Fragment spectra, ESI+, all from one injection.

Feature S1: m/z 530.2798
strong (>30%): 126.0221 [C2H8NO3S+] 387.2530 [C24H35O4+ loss of C2H9NO4S] 478.2624
medium (5-30%): 70.0655 [C4H8N+] 86.0965 [C5H12N+] 93.0698 [C7H9+] 95.0856 [C7H11+] 107.0857 [C8H11+] 159.1171 [C12H15+] 208.0639 [C7H14NO4S+] 335.2362 [C24H31O+ loss of C2H13NO7S] 353.2472 [C24H33O2+ loss of C2H11NO6S] 388.2566 460.2516 479.2652 496.2730 512.2683 [C26H42NO7S+ loss of H2O] 513.2725
Result: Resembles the [M+H]+ spectrum of a known compound (CC(CCC(=O)NCCS(=O)(=O)O)C1CCC2C3C=CC4CC(=O)CCC4(C)C3CC(O)C12C, m/z 496.2727); the precursor differs by +H2O2. Ion C26H44NO8S+, neutral C26H43NO8S. Most simply two hydroxyls across a double bond, position undetermined. The formula is firmer than the structure. Retention 3.4 min.

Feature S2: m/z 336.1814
strong (>30%): 165.0911 [C10H13O2+ loss of C8H13NO3]
medium (5-30%): 166.0947 184.0970 [C9H14NO3+ loss of C9H12O2] 261.1481 [C16H21O3+ loss of C2H5NO2]
weak (<5%): 81.0700 [C6H9+]
Result: The ion is C18H26NO5+. Confidence 1.00. Retention 3.4 min.

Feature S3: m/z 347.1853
strong (>30%): 201.0914 [C13H13O2+ loss of C7H14O3] 267.1740 [C19H23O+ loss of CH4O4] 285.1844 [C19H25O2+ loss of CH2O3] 329.1745 [C20H25O4+ loss of H2O] 331.1901
medium (5-30%): 107.0856 [C8H11+] 148.0758 161.0597 [C10H9O2+ loss of C10H18O3] 202.0945 209.1329 [C16H17+ loss of C4H10O5] 211.1119 [C15H15O+ loss of C5H12O4] 227.1066 [C15H15O2+ loss of C5H12O3] 249.1636 [C19H21+ loss of CH6O5] 268.1774 283.1689 [C19H23O2+ loss of CH2O2 + H2O] 313.1791 330.1771 347.1852 [precursor]
Result: The ion is C20H27O5+. Confidence 1.00. Retention 3.5 min.

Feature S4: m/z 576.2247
strong (>30%): 86.0965 [C5H12N+] 126.0222 [C2H8NO3S+] 335.2367 [C24H31O+] 353.2473 [C24H33O2+] 462.2682 [C22H40NO9+ loss of C4H2S2] 478.2619 [C26H40NO5S+ loss of H2O4S]
medium (5-30%): 120.0814 [C8H10N+] 157.1014 [C12H13+] 159.1172 [C12H15+] 185.1329 [C14H17+] 208.0677 209.1326 [C16H17+] 211.1483 [C16H19+] 227.1427 [C16H19O+] 317.2262 [C24H29+] 319.2420 [C24H31+] 337.2523 [C24H33O+] 460.2533
Result: The ion is C26H42NO9S2+. Confidence 0.99. Retention 3.5 min.

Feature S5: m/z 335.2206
strong (>30%): 165.0912 [C10H13O2+ loss of C10H18O2]
medium (5-30%): 95.0855 [C7H11+] 109.1013 [C8H13+] 147.1171 [C11H15+ loss of C9H16O4] 166.0949 184.0971 241.1952 [C18H25+ loss of C2H6O4] 259.2053 [C18H27O+ loss of C2H4O3] 261.1482 [C16H21O3+ loss of C4H10O] 271.2052 [C19H27O+ loss of CH2O2 + H2O] 287.2000 [C19H27O2+ loss of CH4O2] 289.2156 [C19H29O2+ loss of CH2O2] 305.2102 [C19H29O3+ loss of CH2O] 317.2100 [C20H29O3+ loss of H2O]
weak (<5%): 81.0701 [C6H9+] 121.1014 [C9H13+] 159.1190 253.1947 [C19H25+ loss of CH6O4]
Result: C20H31O4+; most likely C20H30O4 as [M+H]+. No structure assigned. Confidence 0.83. Retention 3.5 min.

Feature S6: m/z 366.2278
strong (>30%): 267.1739 [C19H23O+ loss of CH9NO4] 285.1842 [C19H25O2+ loss of CH7NO3] 331.1898 [C20H27O4+ loss of H2O + NH3]
medium (5-30%): 209.1327 211.1118 249.1634 [C19H21+ loss of CH11NO5] 268.1772 286.1878 313.1790 [C20H25O3+ loss of 2 H2O + NH3] 332.1930
weak (<5%): 212.1152 314.1821
Result: C20H32NO5+; most likely C20H28O5 as [M+NH4]+. No structure assigned. Likely class: Prenol lipids. Confidence 0.95. Retention 3.5 min.

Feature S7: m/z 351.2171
strong (>30%): 269.1897 [C19H25O+ loss of CH6O4] 287.2043 303.1945 [C19H27O3+ loss of CH4O2] 315.1953 [C20H27O3+ loss of 2 H2O] 333.2054 [C20H29O4+ loss of H2O] 351.2162 [precursor]
medium (5-30%): 95.0855 [C7H11+] 107.0855 [C8H11+] 109.1013 [C8H13+] 121.1013 [C9H13+] 126.0221 133.1014 [C10H13+] 147.1170 [C11H15+] 257.1897 [C18H25O+ loss of C2H6O4] 289.2154 [C19H29O2+ loss of CH2O3] 304.1979 305.2103 [C19H29O3+ loss of CH2O2] 334.2083
Result: The ion is C20H31O5+. Confidence 1.00. Retention 3.5 min.

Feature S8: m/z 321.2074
strong (>30%): 81.0701 [C6H9+] 93.0708 [C7H9+] 95.0855 [C7H11+] 105.0700 [C8H9+] 107.0856 [C8H11+] 109.1025 121.1027 135.1186 145.1013 [C11H13+ loss of C8H16O4] 147.1189 149.1326 [C11H17+ loss of C8H12O4] 151.0775 173.1320 [C13H17+ loss of C6H12O4] 203.1079 [C13H15O2+ loss of C6H14O2] 221.1207 233.1169 [C14H17O3+ loss of C5H12O] 259.2090 303.1954 [C19H27O3+ loss of H2O]
Result: The ion is C19H29O4+. Confidence 1.00. Retention 3.5 min.

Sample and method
Source: Mus musculus
MS platform: Q-Exactive
Preparation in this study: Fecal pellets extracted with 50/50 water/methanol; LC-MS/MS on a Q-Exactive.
Sample metadata: treatment: room air control; material: feces; cage: 7; medium: high-fat diet; genotype: LDLR knockout; dose: 6 weeks; extract: 50/50 water/methanol; time: collection 4; latitude and longitude as deposited: 32.84 N, 117.26 W; setting: On counter
Study: Mouse Fecal Metabolites
